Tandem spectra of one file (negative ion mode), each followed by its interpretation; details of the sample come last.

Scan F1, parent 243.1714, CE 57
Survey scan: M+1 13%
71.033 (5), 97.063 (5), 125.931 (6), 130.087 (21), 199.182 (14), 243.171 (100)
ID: Ion C12H23N2O3-, likely [M-H]- of C12H24N2O3; structure open. Class: Carboxylic acids and derivatives. Elutes at 5.9 min.
Peak assignments: m/z 130.087 C6H12NO2- loss of C6H11NO; m/z 199.182 C11H23N2O- loss of CO2; m/z 243.171 C12H23N2O3- precursor
Possible structures for C12H24N2O3 [M-H]- (probability): H-Leu-Ile-OH, CCC(C)C(NC(=O)C(N)CC(C)C)C(=O)O (0.24); Leucylleucine, CC(C)CC(N)C(=O)NC(CC(C)C)C(=O)O (0.11); H-Ile-Leu-OH, CCC(C)C(N)C(=O)NC(CC(C)C)C(=O)O (0.04); none of these (0.61)

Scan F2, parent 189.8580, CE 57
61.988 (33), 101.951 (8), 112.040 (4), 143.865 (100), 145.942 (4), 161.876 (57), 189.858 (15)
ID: Unassigned. Elutes at 6.0 min.

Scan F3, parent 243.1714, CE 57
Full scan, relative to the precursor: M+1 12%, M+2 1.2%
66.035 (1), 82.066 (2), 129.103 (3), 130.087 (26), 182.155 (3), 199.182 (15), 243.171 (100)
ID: Composition C12H23N2O3-; not identified further. Class: Carboxylic acids and derivatives. Elutes at 6.0 min.
Peak assignments: m/z 66.035 C4H4N- loss of C8H19NO3; m/z 82.066 C5H8N- loss of C7H15NO3; m/z 129.103 C6H13N2O- loss of C6H10O2; m/z 130.087 C6H12NO2- loss of C6H11NO; m/z 182.155 C11H20NO- loss of CH3NO2; m/z 199.182 C11H23N2O- loss of CO2; m/z 243.171 C12H23N2O3- precursor

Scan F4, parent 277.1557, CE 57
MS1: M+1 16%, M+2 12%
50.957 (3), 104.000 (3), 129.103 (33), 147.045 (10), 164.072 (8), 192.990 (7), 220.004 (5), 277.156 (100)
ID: Composition C15H21N2O3-; not identified further. Class: Carboxylic acids and derivatives. Elutes at 6.1 min.
Peak assignments: m/z 129.103 C6H13N2O- loss of C9H8O2; m/z 147.045 C9H7O2- loss of C6H14N2O; m/z 164.072 C9H10NO2- loss of C6H11NO; m/z 277.156 C15H21N2O3- precursor

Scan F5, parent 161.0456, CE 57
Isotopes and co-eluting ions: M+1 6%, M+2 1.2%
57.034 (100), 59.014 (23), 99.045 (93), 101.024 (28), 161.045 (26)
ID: Composition C6H9O5-; not identified further. Class: Fatty Acyls. Elutes at 6.2 min.
Peak assignments: m/z 57.034 C3H5O- loss of C3H4O4; m/z 59.014 C2H3O2- loss of C4H6O3; m/z 99.045 C5H7O2- loss of CH2O3; m/z 101.024 C4H5O3- loss of C2H4O2; m/z 161.045 C6H9O5- precursor

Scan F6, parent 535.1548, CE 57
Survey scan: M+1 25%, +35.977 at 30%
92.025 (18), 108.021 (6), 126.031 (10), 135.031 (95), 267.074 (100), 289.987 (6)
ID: Composition C20H23N8O10-; not identified further. Class: Purine nucleosides. Elutes at 6.2 min.
Peak assignments: m/z 92.025 C4H2N3-; m/z 108.021 C4H2N3O-; m/z 126.031 C4H4N3O2-; m/z 135.031 C5H3N4O-; m/z 267.074 C10H11N4O5-

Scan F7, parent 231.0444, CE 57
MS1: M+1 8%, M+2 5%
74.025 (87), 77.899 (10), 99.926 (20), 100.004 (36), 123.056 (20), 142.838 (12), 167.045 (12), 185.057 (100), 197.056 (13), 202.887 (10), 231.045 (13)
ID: Ion C8H11N2O4S-, likely [M-H]- of C8H12N2O4S; structure open. Class: Carboxylic acids and derivatives. Elutes at 6.3 min.
Peak assignments: m/z 74.025 C2H4NO2- loss of C6H7NO2S; m/z 100.004 C3H2NO3- loss of C5H9NOS; m/z 123.056 C6H7N2O- loss of C2H4O3S; m/z 167.045 C7H7N2O3- loss of CH4OS; m/z 185.057 C7H9N2O4- loss of CH2S; m/z 231.045 C8H11N2O4S- precursor

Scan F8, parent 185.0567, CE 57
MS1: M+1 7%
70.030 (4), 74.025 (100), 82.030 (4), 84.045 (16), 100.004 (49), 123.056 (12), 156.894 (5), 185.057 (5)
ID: Composition C7H9N2O4-; not identified further. Class: Carboxylic acids and derivatives. May be an in-source fragment. Elutes at 6.3 min.
Peak assignments: m/z 70.030 C3H4NO- loss of C4H5NO3; m/z 74.025 C2H4NO2- loss of C5H5NO2; m/z 82.030 C4H4NO- loss of C3H5NO3; m/z 84.045 C4H6NO- loss of C3H3NO3; m/z 100.004 C3H2NO3- loss of C4H7NO; m/z 123.056 C6H7N2O- loss of CH2O3; m/z 185.057 C7H9N2O4- precursor

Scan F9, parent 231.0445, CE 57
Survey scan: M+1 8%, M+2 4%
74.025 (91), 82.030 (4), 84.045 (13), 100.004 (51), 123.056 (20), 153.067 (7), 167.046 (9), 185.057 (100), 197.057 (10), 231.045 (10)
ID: Composition C8H11N2O4S-; not identified further. Class: Carboxylic acids and derivatives. Elutes at 6.3 min.
Peak assignments: m/z 74.025 C2H4NO2- loss of C6H7NO2S; m/z 82.030 C4H4NO- loss of C4H7NO3S; m/z 84.045 C4H6NO- loss of C4H5NO3S; m/z 100.004 C3H2NO3- loss of C5H9NOS; m/z 123.056 C6H7N2O- loss of C2H4O3S; m/z 153.067 C7H9N2O2- loss of CH2O2S; m/z 167.046 C7H7N2O3- loss of CH4OS; m/z 185.057 C7H9N2O4- loss of CH2S; m/z 197.057 C8H9N2O4- loss of H2S; m/z 231.045 C8H11N2O4S- precursor

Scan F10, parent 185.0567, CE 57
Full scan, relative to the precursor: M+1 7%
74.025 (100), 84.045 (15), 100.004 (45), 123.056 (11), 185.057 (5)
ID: Composition C7H9N2O4-; not identified further. Class: Carboxylic acids and derivatives. May be an in-source fragment. Elutes at 6.4 min.
Peak assignments: m/z 74.025 C2H4NO2- loss of C5H5NO2; m/z 84.045 C4H6NO- loss of C3H3NO3; m/z 100.004 C3H2NO3- loss of C4H7NO; m/z 123.056 C6H7N2O- loss of CH2O3; m/z 185.057 C7H9N2O4- precursor

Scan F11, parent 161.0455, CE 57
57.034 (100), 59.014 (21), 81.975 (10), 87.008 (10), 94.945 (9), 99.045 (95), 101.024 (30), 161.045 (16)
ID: Composition C6H9O5-; not identified further. Class: Fatty Acyls. Elutes at 6.4 min.
Peak assignments: m/z 57.034 C3H5O- loss of C3H4O4; m/z 59.014 C2H3O2- loss of C4H6O3; m/z 87.008 C3H3O3- loss of C3H6O2; m/z 99.045 C5H7O2- loss of CH2O3; m/z 101.024 C4H5O3- loss of C2H4O2; m/z 161.045 C6H9O5- precursor

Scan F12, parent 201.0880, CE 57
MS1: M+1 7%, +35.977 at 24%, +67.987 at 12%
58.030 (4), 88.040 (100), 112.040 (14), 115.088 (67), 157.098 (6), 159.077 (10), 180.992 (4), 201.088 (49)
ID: Composition C8H13N2O4-; not identified further. Class: Carboxylic acids and derivatives. Elutes at 6.4 min.
Peak assignments: m/z 58.030 C2H4NO- loss of C6H9NO3; m/z 88.040 C3H6NO2- loss of C5H7NO2; m/z 112.040 C5H6NO2- loss of C3H7NO2; m/z 115.088 C5H11N2O- loss of C3H2O3; m/z 157.098 C7H13N2O2- loss of CO2; m/z 159.077 C6H11N2O3- loss of C2H2O; m/z 201.088 C8H13N2O4- precursor

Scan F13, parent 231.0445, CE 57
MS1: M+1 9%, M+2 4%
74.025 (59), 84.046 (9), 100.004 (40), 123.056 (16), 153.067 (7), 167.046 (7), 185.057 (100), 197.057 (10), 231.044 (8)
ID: Ion C8H11N2O4S-, likely [M-H]- of C8H12N2O4S; structure open. Class: Carboxylic acids and derivatives. Elutes at 6.4 min.
Peak assignments: m/z 74.025 C2H4NO2- loss of C6H7NO2S; m/z 84.046 C4H6NO- loss of C4H5NO3S; m/z 100.004 C3H2NO3- loss of C5H9NOS; m/z 123.056 C6H7N2O- loss of C2H4O3S; m/z 153.067 C7H9N2O2- loss of CH2O2S; m/z 167.046 C7H7N2O3- loss of CH4OS; m/z 185.057 C7H9N2O4- loss of CH2S; m/z 197.057 C8H9N2O4- loss of H2S; m/z 231.044 C8H11N2O4S- precursor
Possible structures for C8H12N2O4S [M-H]- (probability): 2-[(3-acetyl-1,3-thiazolidine-4-carbonyl)amino]acetic acid, CC(=O)N1CSCC1C(=O)NCC(=O)O (0.34); none of these (0.66)

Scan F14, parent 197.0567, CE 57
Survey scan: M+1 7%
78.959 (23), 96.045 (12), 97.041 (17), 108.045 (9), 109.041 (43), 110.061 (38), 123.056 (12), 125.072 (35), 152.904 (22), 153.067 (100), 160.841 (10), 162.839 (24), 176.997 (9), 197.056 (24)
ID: Ion C8H9N2O4-, likely [M-H]- of C8H10N2O4; structure open. Elutes at 6.4 min.
Peak assignments: m/z 96.045 C5H6NO- loss of C3H3NO3; m/z 97.041 C4H5N2O- loss of C4H4O3; m/z 108.045 C6H6NO- loss of C2H3NO3; m/z 109.041 C5H5N2O- loss of C3H4O3; m/z 110.061 C6H8NO- loss of C2HNO3; m/z 123.056 C6H7N2O- loss of C2H2O3; m/z 125.072 C6H9N2O- loss of C2O3; m/z 153.067 C7H9N2O2- loss of CO2; m/z 197.056 C8H9N2O4- precursor
Possible structures for C8H10N2O4 [M-H]- (probability): O=C(O)C1CCC2C(=O)NCC(=O)N12 (0.11); Clavaminic acid, NCC=C1OC2CC(=O)N2C1C(=O)O (0.09); 2,6-diisocyanatohexanoic acid, O=C=NCCCCC(N=C=O)C(=O)O (0.08); none of these (0.72)

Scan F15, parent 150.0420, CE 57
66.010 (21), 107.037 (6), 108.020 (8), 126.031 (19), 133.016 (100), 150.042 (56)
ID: C5H5N5O, seen as [M-H]-. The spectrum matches guanine, Nc1nc(=O)c2[nH]cnc2[nH]1 (MSI level 2). Class: Organoheterocyclic compounds / Imidazopyrimidines. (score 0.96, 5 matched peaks). Elutes at 6.4 min.
Peak assignments: m/z 107.037 C4H3N4- loss of HNCO; m/z 108.020 C4H2N3O- loss of CH2N2; m/z 150.042 C5H4N5O- precursor

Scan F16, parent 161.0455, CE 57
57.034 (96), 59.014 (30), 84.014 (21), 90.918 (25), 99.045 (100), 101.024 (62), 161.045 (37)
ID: Composition C6H9O5-; not identified further. Class: Fatty Acyls. Elutes at 6.4 min.
Peak assignments: m/z 57.034 C3H5O- loss of C3H4O4; m/z 59.014 C2H3O2- loss of C4H6O3; m/z 99.045 C5H7O2- loss of CH2O3; m/z 101.024 C4H5O3- loss of C2H4O2; m/z 161.045 C6H9O5- precursor

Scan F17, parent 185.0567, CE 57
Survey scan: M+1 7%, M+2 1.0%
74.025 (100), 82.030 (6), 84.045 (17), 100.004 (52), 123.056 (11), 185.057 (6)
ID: Composition C7H9N2O4-; not identified further. Class: Carboxylic acids and derivatives. May be an in-source fragment. Elutes at 6.4 min.
Peak assignments: m/z 74.025 C2H4NO2- loss of C5H5NO2; m/z 82.030 C4H4NO- loss of C3H5NO3; m/z 84.045 C4H6NO- loss of C3H3NO3; m/z 100.004 C3H2NO3- loss of C4H7NO; m/z 123.056 C6H7N2O- loss of CH2O3; m/z 185.057 C7H9N2O4- precursor

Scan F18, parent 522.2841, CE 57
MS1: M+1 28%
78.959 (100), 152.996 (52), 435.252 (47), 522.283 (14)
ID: Level 3: C24H46NO9P | [M-H]- | LPS 18:1 or isomer. Double-bond position and branching are not determined. Class: lysophosphatidylserine. Elutes at 6.4 min.
Peak assignments: m/z 78.959 O3P-; m/z 152.996 C3H6O5P-; m/z 435.252 C21H40O7P- loss of C3H5NO2; m/z 522.283 C24H45NO9P- precursor

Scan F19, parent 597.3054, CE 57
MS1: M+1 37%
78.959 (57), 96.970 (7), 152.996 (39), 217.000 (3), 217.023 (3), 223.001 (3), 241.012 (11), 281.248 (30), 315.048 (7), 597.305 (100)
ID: Fragments are those of a lysophosphatidylinositol. Mass fits LPI 18:1, C27H51O12P, as [M-H]-. The chain is known only by its carbons and double bonds. Elutes at 6.5 min.
Peak assignments: m/z 78.959 O3P-; m/z 96.970 H2O4P-; m/z 152.996 C3H6O5P-; m/z 223.001 C6H8O7P-; m/z 241.012 C6H10O8P-; m/z 281.248 C18H33O2-; m/z 315.048 C9H16O10P-; m/z 597.305 C27H50O12P- precursor

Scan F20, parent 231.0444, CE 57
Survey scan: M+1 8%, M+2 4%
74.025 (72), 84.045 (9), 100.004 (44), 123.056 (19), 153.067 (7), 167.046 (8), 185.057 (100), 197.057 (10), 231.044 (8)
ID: Ion C8H11N2O4S-, likely [M-H]- of C8H12N2O4S; structure open. Class: Carboxylic acids and derivatives. Elutes at 6.5 min.
Peak assignments: m/z 74.025 C2H4NO2- loss of C6H7NO2S; m/z 84.045 C4H6NO- loss of C4H5NO3S; m/z 100.004 C3H2NO3- loss of C5H9NOS; m/z 123.056 C6H7N2O- loss of C2H4O3S; m/z 153.067 C7H9N2O2- loss of CH2O2S; m/z 167.046 C7H7N2O3- loss of CH4OS; m/z 185.057 C7H9N2O4- loss of CH2S; m/z 197.057 C8H9N2O4- loss of H2S; m/z 231.044 C8H11N2O4S- precursor
Possible structures for C8H12N2O4S [M-H]- (probability): 2-[(3-acetyl-1,3-thiazolidine-4-carbonyl)amino]acetic acid, CC(=O)N1CSCC1C(=O)NCC(=O)O (0.34); none of these (0.66)

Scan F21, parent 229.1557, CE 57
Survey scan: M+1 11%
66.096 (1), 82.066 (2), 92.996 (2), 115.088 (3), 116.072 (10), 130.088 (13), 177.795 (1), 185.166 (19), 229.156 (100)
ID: Composition C11H21N2O3-; not identified further. Class: Carboxylic acids and derivatives. Elutes at 6.5 min.
Peak assignments: m/z 82.066 C5H8N- loss of C6H13NO3; m/z 115.088 C5H11N2O- loss of C6H10O2; m/z 116.072 C5H10NO2- loss of C6H11NO; m/z 130.088 C6H12NO2- loss of C5H9NO; m/z 185.166 C10H21N2O- loss of CO2; m/z 229.156 C11H21N2O3- precursor

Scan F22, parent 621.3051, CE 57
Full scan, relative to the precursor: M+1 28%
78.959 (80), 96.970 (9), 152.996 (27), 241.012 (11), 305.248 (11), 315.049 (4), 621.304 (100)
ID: lysophosphatidylinositol; LPI 20:3; C29H51O12P; [M-H]-. Double-bond position and branching are not determined. Elutes at 6.5 min.
Peak assignments: m/z 78.959 O3P-; m/z 96.970 H2O4P-; m/z 152.996 C3H6O5P-; m/z 241.012 C6H10O8P-; m/z 305.248 C20H33O2-; m/z 315.049 C9H16O10P-; m/z 621.304 C29H50O12P- precursor

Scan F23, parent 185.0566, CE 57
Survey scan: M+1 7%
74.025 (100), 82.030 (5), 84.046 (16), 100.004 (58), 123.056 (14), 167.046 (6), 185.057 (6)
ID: Composition C7H9N2O4-; not identified further. Class: Carboxylic acids and derivatives. May be an in-source fragment. Elutes at 6.5 min.
Peak assignments: m/z 74.025 C2H4NO2- loss of C5H5NO2; m/z 82.030 C4H4NO- loss of C3H5NO3; m/z 84.046 C4H6NO- loss of C3H3NO3; m/z 100.004 C3H2NO3- loss of C4H7NO; m/z 123.056 C6H7N2O- loss of CH2O3; m/z 167.046 C7H7N2O3- loss of H2O; m/z 185.057 C7H9N2O4- precursor

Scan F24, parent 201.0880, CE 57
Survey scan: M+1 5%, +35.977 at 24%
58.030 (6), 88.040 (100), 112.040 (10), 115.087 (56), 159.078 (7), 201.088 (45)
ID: Composition C8H13N2O4-; not identified further. Class: Carboxylic acids and derivatives. Elutes at 6.5 min.
Peak assignments: m/z 58.030 C2H4NO- loss of C6H9NO3; m/z 88.040 C3H6NO2- loss of C5H7NO2; m/z 112.040 C5H6NO2- loss of C3H7NO2; m/z 115.087 C5H11N2O- loss of C3H2O3; m/z 159.078 C6H11N2O3- loss of C2H2O; m/z 201.088 C8H13N2O4- precursor

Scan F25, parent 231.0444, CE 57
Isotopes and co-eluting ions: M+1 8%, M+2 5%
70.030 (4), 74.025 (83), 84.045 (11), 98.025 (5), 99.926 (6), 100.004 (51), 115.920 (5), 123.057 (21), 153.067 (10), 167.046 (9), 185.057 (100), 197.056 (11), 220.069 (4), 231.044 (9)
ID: Ion C8H11N2O4S-, likely [M-H]- of C8H12N2O4S; structure open. Class: Carboxylic acids and derivatives. Elutes at 6.6 min.
Peak assignments: m/z 70.030 C3H4NO- loss of C5H7NO3S; m/z 74.025 C2H4NO2- loss of C6H7NO2S; m/z 84.045 C4H6NO- loss of C4H5NO3S; m/z 98.025 C4H4NO2- loss of C4H7NO2S; m/z 100.004 C3H2NO3- loss of C5H9NOS; m/z 123.057 C6H7N2O- loss of C2H4O3S; m/z 153.067 C7H9N2O2- loss of CH2O2S; m/z 167.046 C7H7N2O3- loss of CH4OS; m/z 185.057 C7H9N2O4- loss of CH2S; m/z 197.056 C8H9N2O4- loss of H2S; m/z 231.044 C8H11N2O4S- precursor

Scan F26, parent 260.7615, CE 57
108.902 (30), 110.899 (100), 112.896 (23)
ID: No annotation. Elutes at 6.9 min.

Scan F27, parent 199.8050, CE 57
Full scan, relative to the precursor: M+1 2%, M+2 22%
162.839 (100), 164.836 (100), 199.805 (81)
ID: No confident match or formula. Elutes at 7.3 min.

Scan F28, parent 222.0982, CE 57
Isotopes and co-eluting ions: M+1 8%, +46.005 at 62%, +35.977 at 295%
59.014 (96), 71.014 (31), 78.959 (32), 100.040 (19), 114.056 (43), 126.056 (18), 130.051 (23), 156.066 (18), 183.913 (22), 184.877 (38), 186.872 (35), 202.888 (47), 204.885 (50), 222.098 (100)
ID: Ion C8H16NO6-, likely [M-H]- of C8H17NO6; structure open. Class: Organooxygen compounds. Elutes at 7.3 min.
Peak assignments: m/z 59.014 C2H3O2- loss of C6H13NO4; m/z 71.014 C3H3O2- loss of C5H13NO4; m/z 100.040 C4H6NO2- loss of C4H10O4; m/z 114.056 C5H8NO2- loss of C3H8O4; m/z 126.056 C6H8NO2- loss of C2H8O4; m/z 130.051 C5H8NO3- loss of C3H8O3; m/z 156.066 C7H10NO3- loss of CH6O3; m/z 222.098 C8H16NO6- precursor
Possible structures for C8H17NO6 [M-H]- (probability): N-(1,3,4,5,6-pentahydroxyhexan-2-yl)acetamide, CC(=O)NC(CO)C(O)C(O)C(O)CO (0.37); N-[(2S,3R,4R,5R)-2,3,4,5,6-pentahydroxyhexyl]acetamide, CC(=O)NCC(O)C(O)C(O)C(O)CO (0.18); CC(=O)NC(CO)C(O)C(CO)OCO (0.05); none of these (0.40)

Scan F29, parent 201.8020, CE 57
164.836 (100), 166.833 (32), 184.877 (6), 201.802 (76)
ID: Unknown. Elutes at 7.3 min.

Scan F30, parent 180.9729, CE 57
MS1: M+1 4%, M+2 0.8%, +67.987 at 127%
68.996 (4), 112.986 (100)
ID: Ion C3HF3NaO4-, likely [M-H+HCOONa]- of C2HF3O2; structure open. Class: Carboxylic acids and derivatives. This ion alone may not settle the call. Elutes at 7.4 min.
Peak assignments: m/z 68.996 CF3- loss of C2HNaO4; m/z 112.986 C2F3O2- loss of CHNaO2

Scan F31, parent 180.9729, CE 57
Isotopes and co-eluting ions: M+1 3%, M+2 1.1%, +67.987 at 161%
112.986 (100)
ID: Ion C3HF3NaO4-, likely [M-H+HCOONa]- of C2HF3O2; structure open. This ion alone may not settle the call. Elutes at 7.5 min.
Peak assignments: m/z 112.986 C2F3O2- loss of CHNaO2

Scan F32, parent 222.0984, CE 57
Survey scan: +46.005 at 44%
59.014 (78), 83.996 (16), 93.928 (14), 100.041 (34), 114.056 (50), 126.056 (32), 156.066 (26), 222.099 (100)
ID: Ion C8H16NO6-, likely [M-H]- of C8H17NO6; structure open. Class: Organooxygen compounds. Elutes at 7.6 min.
Peak assignments: m/z 59.014 C2H3O2- loss of C6H13NO4; m/z 100.041 C4H6NO2- loss of C4H10O4; m/z 114.056 C5H8NO2- loss of C3H8O4; m/z 126.056 C6H8NO2- loss of C2H8O4; m/z 156.066 C7H10NO3- loss of CH6O3; m/z 222.099 C8H16NO6- precursor
Possible structures for C8H17NO6 [M-H]- (probability): N-(1,3,4,5,6-pentahydroxyhexan-2-yl)acetamide, CC(=O)NC(CO)C(O)C(O)C(O)CO (0.41); N-[(2S,3R,4R,5R)-2,3,4,5,6-pentahydroxyhexyl]acetamide, CC(=O)NCC(O)C(O)C(O)C(O)CO (0.03); CC(=O)NC(CO)C(O)C(CO)OCO (0.03); none of these (0.53)

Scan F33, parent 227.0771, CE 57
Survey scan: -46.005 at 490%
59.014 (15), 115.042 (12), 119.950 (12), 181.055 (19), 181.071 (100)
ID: Composition C7H15O8-; not identified further. Elutes at 7.8 min.
Peak assignments: m/z 59.014 C2H3O2- loss of C5H12O6; m/z 181.071 C6H13O6- loss of CH2O2

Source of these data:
Species: Homo sapiens
Acquired on: Thermo Q Exactive HF hybrid Orbitrap
Run details: strain: A549; treatment: mock infection (DMEM only); material: A549 cells; time: 4 days; genotype: Human
Study: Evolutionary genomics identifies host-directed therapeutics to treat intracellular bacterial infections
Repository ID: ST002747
